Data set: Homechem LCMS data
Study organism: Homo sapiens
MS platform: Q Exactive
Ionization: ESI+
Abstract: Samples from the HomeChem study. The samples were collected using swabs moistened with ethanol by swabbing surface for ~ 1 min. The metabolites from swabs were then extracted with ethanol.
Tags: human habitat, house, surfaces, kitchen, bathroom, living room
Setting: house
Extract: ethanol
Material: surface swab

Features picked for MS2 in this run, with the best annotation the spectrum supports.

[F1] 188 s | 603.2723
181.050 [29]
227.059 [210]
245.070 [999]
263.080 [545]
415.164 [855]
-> No confident match or formula.

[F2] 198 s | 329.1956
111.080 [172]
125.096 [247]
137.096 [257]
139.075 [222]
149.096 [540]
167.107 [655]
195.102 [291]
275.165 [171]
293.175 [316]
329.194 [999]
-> No annotation.

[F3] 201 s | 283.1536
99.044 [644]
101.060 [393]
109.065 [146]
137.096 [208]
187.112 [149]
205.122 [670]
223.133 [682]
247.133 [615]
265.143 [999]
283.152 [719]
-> No annotation.

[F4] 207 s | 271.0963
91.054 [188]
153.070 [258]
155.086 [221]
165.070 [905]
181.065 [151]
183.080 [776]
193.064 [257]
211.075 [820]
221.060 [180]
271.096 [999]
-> Composition C16H15O4+; not identified further. Confidence 1.00.
Peak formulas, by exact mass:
- m/z 91.054 C7H7+
- m/z 153.070 C12H9+
- m/z 155.086 C12H11+
- m/z 165.070 C13H9+
- m/z 181.065 C13H9O+ (C3H6O3 lost)
- m/z 183.080 C13H11O+ (C3H4O3 lost)
- m/z 193.064 C14H9O+ (C2H6O3 lost)
- m/z 211.075 C14H11O2+ (C2H4O2 lost)
- m/z 221.060 C15H9O2+ (CH6O2 lost)
- m/z 271.096 C16H15O4+ (precursor)

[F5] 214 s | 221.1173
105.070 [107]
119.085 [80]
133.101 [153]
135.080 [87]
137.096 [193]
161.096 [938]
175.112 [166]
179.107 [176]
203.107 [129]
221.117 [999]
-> Composition C13H17O3+; not identified further. Confidence 1.00.
Peak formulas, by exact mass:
- m/z 105.070 C8H9+
- m/z 119.085 C9H11+
- m/z 137.096 C9H13O+ (C4H4O2 lost)
- m/z 161.096 C11H13O+ (C2H4O2 lost)
- m/z 175.112 C12H15O+ (CH2O2 lost)
- m/z 179.107 C11H15O2+ (C2H2O lost)
- m/z 203.107 C13H15O2+ (H2O lost)
- m/z 221.117 C13H17O3+ (precursor)

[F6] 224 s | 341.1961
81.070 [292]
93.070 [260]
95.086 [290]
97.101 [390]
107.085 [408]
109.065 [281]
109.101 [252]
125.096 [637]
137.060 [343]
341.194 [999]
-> Composition C18H29O6+; not identified further. Confidence 1.00.
Peak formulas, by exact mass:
- m/z 81.070 C6H9+
- m/z 93.070 C7H9+
- m/z 95.086 C7H11+
- m/z 97.101 C7H13+
- m/z 107.085 C8H11+
- m/z 109.065 C7H9O+
- m/z 109.101 C8H13+
- m/z 137.060 C8H9O2+
- m/z 341.194 C18H29O6+ (precursor)

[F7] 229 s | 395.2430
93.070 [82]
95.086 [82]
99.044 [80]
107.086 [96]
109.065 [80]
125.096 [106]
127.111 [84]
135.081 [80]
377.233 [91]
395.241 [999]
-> Best ion formula, uncertain: C22H35O6+. Confidence 0.67.
Peak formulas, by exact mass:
- m/z 93.070 C7H9+
- m/z 95.086 C7H11+
- m/z 99.044 C5H7O2+
- m/z 107.086 C8H11+
- m/z 109.065 C7H9O+
- m/z 127.111 C8H15O+
- m/z 377.233 C22H33O5+ (H2O lost)
- m/z 395.241 C22H35O6+ (precursor)

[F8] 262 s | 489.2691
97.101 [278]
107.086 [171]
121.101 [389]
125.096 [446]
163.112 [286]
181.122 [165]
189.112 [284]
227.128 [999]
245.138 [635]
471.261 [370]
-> Composition C24H41O10+; not identified further. Confidence 0.98.
Peak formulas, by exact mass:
- m/z 97.101 C7H13+
- m/z 107.086 C8H11+
- m/z 163.112 C11H15O+
- m/z 181.122 C11H17O2+
- m/z 189.112 C9H17O4+
- m/z 227.128 C12H19O4+
- m/z 245.138 C12H21O5+
- m/z 471.261 C24H39O9+ (H2O lost)
